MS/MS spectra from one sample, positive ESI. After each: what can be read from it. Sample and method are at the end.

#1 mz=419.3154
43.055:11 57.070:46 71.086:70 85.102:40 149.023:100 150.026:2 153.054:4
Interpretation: Bis(3,5,5-trimethylhexyl) phthalate, C26H42O4, [M+H]+, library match (level 2). SMILES CC(CCOC(=O)c1ccccc1C(=O)OCCC(C)CC(C)(C)C)CC(C)(C)C Regioisomers cannot be ruled out by MS2.
Peaks: 149.023 C8H5O3+ | 85.102 C6H13+ | 71.086 C5H11+ | 57.070 C4H9+ | 43.055 C3H7+

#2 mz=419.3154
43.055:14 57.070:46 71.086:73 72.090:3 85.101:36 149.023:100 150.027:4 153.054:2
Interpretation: Bis(3,5,5-trimethylhexyl) phthalate, C26H42O4, [M+H]+, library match (level 2). SMILES CC(CCOC(=O)c1ccccc1C(=O)OCCC(C)CC(C)(C)C)CC(C)(C)C Regioisomers cannot be ruled out by MS2.
Peaks: 149.023 C8H5O3+ | 85.101 C6H13+ | 71.086 C5H11+ | 57.070 C4H9+ | 43.055 C3H7+

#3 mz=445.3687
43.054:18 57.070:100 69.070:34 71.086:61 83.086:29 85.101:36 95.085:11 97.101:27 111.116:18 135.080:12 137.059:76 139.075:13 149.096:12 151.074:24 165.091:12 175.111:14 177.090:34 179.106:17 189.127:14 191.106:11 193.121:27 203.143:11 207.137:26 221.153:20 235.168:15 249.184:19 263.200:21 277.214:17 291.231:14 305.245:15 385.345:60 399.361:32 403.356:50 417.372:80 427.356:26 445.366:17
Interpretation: Ion formula C29H49O3+; adduct and structure open. Likely class: Prenol lipids. Confidence 0.92.
Peaks: 445.366 C29H49O3+ (precursor) | 427.356 C29H47O2+ (loss of H2O) | 417.372 C28H49O2+ (loss of CO) | 403.356 C27H47O2+ (loss of C2H2O) | 399.361 C28H47O+ (loss of CH2O2) | 385.345 C27H45O+ (loss of C2H4O2) | 305.245 C20H33O2+ | 291.231 C19H31O2+ | 277.214 C18H29O2+ | 263.200 C17H27O2+ | 249.184 C16H25O2+ | 235.168 C15H23O2+ | 221.153 C14H21O2+ | 207.137 C13H19O2+ | 203.143 C14H19O+ | 191.106 C12H15O2+ | 189.127 C13H17O+ | 179.106 C11H15O2+ | 177.090 C11H13O2+ | 175.111 C12H15O+ | 165.091 C10H13O2+ | 151.074 C9H11O2+ | 149.096 C10H13O+ | 139.075 C8H11O2+ | 137.059 C8H9O2+ | 135.080 C9H11O+ | 111.116 C8H15+ | 97.101 C7H13+ | 95.085 C7H11+ | 85.101 C6H13+ | 83.086 C6H11+ | 71.086 C5H11+ | 69.070 C5H9+ | 57.070 C4H9+ | 43.054 C3H7+

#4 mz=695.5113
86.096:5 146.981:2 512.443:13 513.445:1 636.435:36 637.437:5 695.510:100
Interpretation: Ion C37H73N2NaO6P+, likely [M+Na]+ of C37H73N2O6P; structure open. Confidence 0.97.
Peaks: 695.510 C37H73N2NaO6P+ (precursor) | 636.435 C34H64NNaO6P+ (loss of C3H9N) | 146.981 C2H5NaO4P+ | 86.096 C5H12N+

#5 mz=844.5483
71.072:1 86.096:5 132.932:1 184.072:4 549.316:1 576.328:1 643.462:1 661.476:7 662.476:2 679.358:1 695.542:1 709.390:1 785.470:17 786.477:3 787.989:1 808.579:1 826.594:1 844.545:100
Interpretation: [M+Na]+ of PC 38:6;O, C46H80NO9P. Confidence 0.92.
Peaks: 844.545 C46H80NNaO9P+ (precursor) | 786.477 C43H72NaO9P+• | 785.470 C43H71NaO9P+ (loss of C3H9N) | 86.096 C5H12N+

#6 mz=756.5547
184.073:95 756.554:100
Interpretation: Ion C42H79NO8P+, likely [M+H]+ of C42H78NO8P; structure open. Likely class: Glycerophospholipids. Confidence 0.95.
Peaks: 756.554 C42H79NO8P+ (precursor) | 184.073 C5H15NO4P+

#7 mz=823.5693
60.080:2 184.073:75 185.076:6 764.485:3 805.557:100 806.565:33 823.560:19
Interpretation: Unknown.

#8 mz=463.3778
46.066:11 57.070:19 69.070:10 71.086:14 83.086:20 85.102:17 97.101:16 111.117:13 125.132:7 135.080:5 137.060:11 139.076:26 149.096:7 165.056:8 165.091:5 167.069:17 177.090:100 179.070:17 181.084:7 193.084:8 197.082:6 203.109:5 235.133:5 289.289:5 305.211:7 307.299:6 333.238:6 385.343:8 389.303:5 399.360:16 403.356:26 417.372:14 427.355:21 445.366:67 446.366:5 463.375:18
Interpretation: Ion formula C29H51O4+; adduct and structure open. Confidence 0.99.
Peaks: 463.375 C29H51O4+ (precursor) | 445.366 C29H49O3+ (loss of H2O) | 427.355 C29H47O2+ (loss of 2 H2O) | 417.372 C28H49O2+ (loss of CH2O2) | 403.356 C27H47O2+ (loss of C2H4O2) | 399.360 C28H47O+ (loss of CH2O2 + H2O) | 389.303 C25H41O3+ (loss of C4H10O) | 307.299 C21H39O+ | 305.211 C19H29O3+ | 289.289 C21H37+ | 235.133 C14H19O3+ | 179.070 C10H11O3+ | 177.090 C11H13O2+ | 167.069 C9H11O3+ | 165.091 C10H13O2+ | 149.096 C10H13O+ | 139.076 C8H11O2+ | 137.060 C8H9O2+ | 135.080 C9H11O+ | 125.132 C9H17+ | 111.117 C8H15+ | 97.101 C7H13+ | 85.102 C6H13+ | 83.086 C6H11+ | 71.086 C5H11+ | 69.070 C5H9+ | 57.070 C4H9+

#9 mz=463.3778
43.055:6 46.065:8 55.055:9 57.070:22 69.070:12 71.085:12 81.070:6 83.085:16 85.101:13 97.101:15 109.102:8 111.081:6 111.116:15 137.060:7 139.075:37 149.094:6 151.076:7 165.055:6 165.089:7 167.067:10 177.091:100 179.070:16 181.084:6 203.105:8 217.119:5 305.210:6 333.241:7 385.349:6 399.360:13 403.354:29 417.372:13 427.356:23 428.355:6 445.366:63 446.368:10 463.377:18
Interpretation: Ion formula C29H51O4+; adduct and structure open. Confidence 0.99.
Peaks: 463.377 C29H51O4+ (precursor) | 445.366 C29H49O3+ (loss of H2O) | 427.356 C29H47O2+ (loss of 2 H2O) | 417.372 C28H49O2+ (loss of CH2O2) | 403.354 C27H47O2+ (loss of C2H4O2) | 399.360 C28H47O+ (loss of CH2O2 + H2O) | 333.241 C21H33O3+ | 305.210 C19H29O3+ | 179.070 C10H11O3+ | 177.091 C11H13O2+ | 165.055 C9H9O3+ | 139.075 C8H11O2+ | 111.116 C8H15+ | 111.081 C7H11O+ | 109.102 C8H13+ | 97.101 C7H13+ | 85.101 C6H13+ | 83.085 C6H11+ | 81.070 C6H9+ | 71.085 C5H11+ | 69.070 C5H9+ | 57.070 C4H9+ | 55.055 C4H7+ | 43.055 C3H7+

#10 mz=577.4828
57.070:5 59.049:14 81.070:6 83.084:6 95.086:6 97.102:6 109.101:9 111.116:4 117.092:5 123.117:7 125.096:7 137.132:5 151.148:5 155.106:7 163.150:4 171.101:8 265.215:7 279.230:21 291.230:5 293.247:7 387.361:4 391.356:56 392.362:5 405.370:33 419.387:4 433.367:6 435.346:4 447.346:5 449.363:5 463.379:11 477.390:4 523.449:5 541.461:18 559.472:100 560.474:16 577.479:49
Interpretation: Ion formula probably C36H65O5+. Confidence 0.83.
Peaks: 577.479 C36H65O5+ (precursor) | 559.472 C36H63O4+ (loss of H2O) | 541.461 C36H61O3+ (loss of 2 H2O) | 523.449 C36H59O2+ (loss of 3 H2O) | 463.379 C29H51O4+ | 449.363 C28H49O4+ | 447.346 C28H47O4+ | 435.346 C27H47O4+ | 433.367 C28H49O3+ | 405.370 C27H49O2+ | 391.356 C26H47O2+ | 387.361 C27H47O+ | 293.247 C19H33O2+ | 291.230 C19H31O2+ | 279.230 C18H31O2+ | 265.215 C17H29O2+ | 171.101 C9H15O3+ | 155.106 C9H15O2+ | 151.148 C11H19+ | 137.132 C10H17+ | 125.096 C8H13O+ | 123.117 C9H15+ | 111.116 C8H15+ | 109.101 C8H13+ | 97.102 C7H13+ | 95.086 C7H11+ | 81.070 C6H9+ | 59.049 C3H7O+ | 57.070 C4H9+

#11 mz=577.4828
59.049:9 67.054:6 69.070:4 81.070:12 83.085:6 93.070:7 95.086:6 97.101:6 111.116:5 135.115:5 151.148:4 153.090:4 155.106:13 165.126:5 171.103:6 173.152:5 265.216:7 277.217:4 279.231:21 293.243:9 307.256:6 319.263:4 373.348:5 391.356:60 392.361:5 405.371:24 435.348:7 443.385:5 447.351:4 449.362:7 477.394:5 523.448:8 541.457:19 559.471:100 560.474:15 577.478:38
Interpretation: Ion formula probably C36H65O5+. Confidence 0.81.
Peaks: 577.478 C36H65O5+ (precursor) | 559.471 C36H63O4+ (loss of H2O) | 523.448 C36H59O2+ (loss of 3 H2O) | 477.394 C30H53O4+ | 449.362 C28H49O4+ | 405.371 C27H49O2+ | 391.356 C26H47O2+ | 279.231 C18H31O2+ | 265.216 C17H29O2+ | 155.106 C9H15O2+ | 153.090 C9H13O2+ | 151.148 C11H19+ | 111.116 C8H15+ | 97.101 C7H13+ | 95.086 C7H11+ | 93.070 C7H9+ | 83.085 C6H11+ | 81.070 C6H9+ | 67.054 C5H7+ | 59.049 C3H7O+

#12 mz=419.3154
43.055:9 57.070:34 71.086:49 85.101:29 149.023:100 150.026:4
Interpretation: C26H42O4, seen as [M+H]+. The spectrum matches Bis(3,5,5-trimethylhexyl) phthalate, CC(CCOC(=O)c1ccccc1C(=O)OCCC(C)CC(C)(C)C)CC(C)(C)C (MSI level 2). Isomers are not excluded.
Peaks: 149.023 C8H5O3+ | 85.101 C6H13+ | 71.086 C5H11+ | 57.070 C4H9+ | 43.055 C3H7+

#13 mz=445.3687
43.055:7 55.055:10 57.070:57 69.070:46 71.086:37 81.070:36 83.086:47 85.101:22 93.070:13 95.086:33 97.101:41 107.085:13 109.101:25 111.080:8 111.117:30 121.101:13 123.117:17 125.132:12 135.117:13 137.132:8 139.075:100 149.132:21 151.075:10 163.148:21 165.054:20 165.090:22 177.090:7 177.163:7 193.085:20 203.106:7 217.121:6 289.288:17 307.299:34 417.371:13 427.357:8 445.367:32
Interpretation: Ion formula C29H49O3+; adduct and structure open. Confidence 0.98.
Peaks: 445.367 C29H49O3+ (precursor) | 427.357 C29H47O2+ (loss of H2O) | 417.371 C28H49O2+ (loss of CO) | 307.299 C21H39O+ | 289.288 C21H37+ | 217.121 C14H17O2+ | 203.106 C13H15O2+ | 193.085 C11H13O3+ | 177.163 C13H21+ | 177.090 C11H13O2+ | 165.090 C10H13O2+ | 165.054 C9H9O3+ | 163.148 C12H19+ | 151.075 C9H11O2+ | 149.132 C11H17+ | 139.075 C8H11O2+ | 137.132 C10H17+ | 135.117 C10H15+ | 125.132 C9H17+ | 123.117 C9H15+ | 121.101 C9H13+ | 111.117 C8H15+ | 111.080 C7H11O+ | 109.101 C8H13+ | 107.085 C8H11+ | 97.101 C7H13+ | 95.086 C7H11+ | 93.070 C7H9+ | 85.101 C6H13+ | 83.086 C6H11+ | 81.070 C6H9+ | 71.086 C5H11+ | 69.070 C5H9+ | 57.070 C4H9+ | 55.055 C4H7+ | 43.055 C3H7+

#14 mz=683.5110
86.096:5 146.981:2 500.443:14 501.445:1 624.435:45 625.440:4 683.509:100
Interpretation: Ion C36H73N2NaO6P+, likely [M+Na]+ of C36H73N2O6P; structure open. Likely class: Sphingolipids. Confidence 0.95.
Peaks: 683.509 C36H73N2NaO6P+ (precursor) | 624.435 C33H64NNaO6P+ (loss of C3H9N) | 146.981 C2H5NaO4P+ | 86.096 C5H12N+

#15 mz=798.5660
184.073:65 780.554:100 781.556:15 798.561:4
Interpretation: [M+H]+ of PC 36:4;O, C44H80NO9P. Confidence 0.92.
Peaks: 798.561 C44H81NO9P+ (precursor) | 780.554 C44H79NO8P+ (loss of H2O) | 184.073 C5H15NO4P+

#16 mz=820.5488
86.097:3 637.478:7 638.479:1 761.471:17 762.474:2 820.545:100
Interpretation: Ion C44H80NNaO9P+, likely [M+Na]+ of C44H80NO9P; structure open. Likely class: Glycerophospholipids. Confidence 0.94.
Peaks: 820.545 C44H80NNaO9P+ (precursor) | 761.471 C41H71NaO9P+ (loss of C3H9N) | 86.097 C5H12N+

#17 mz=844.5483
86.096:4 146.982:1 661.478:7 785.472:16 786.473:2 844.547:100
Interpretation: [M+Na]+ of PC 38:6;O, C46H80NO9P. Confidence 0.94.
Peaks: 844.547 C46H80NNaO9P+ (precursor) | 785.472 C43H71NaO9P+ (loss of C3H9N) | 86.096 C5H12N+

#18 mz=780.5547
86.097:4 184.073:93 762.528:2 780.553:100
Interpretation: phosphatidylcholine; PC 36:5; C44H78NO8P; [M+H]+.
Peaks: 780.553 C44H79NO8P+ (precursor) | 184.073 C5H15NO4P+ | 86.097 C5H12N+

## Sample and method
Source: Homo sapiens
MS platform: 6545 Q-TOF LC/MS
Study: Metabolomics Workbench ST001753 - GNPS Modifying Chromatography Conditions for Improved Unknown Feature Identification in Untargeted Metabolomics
Keywords: GNPS
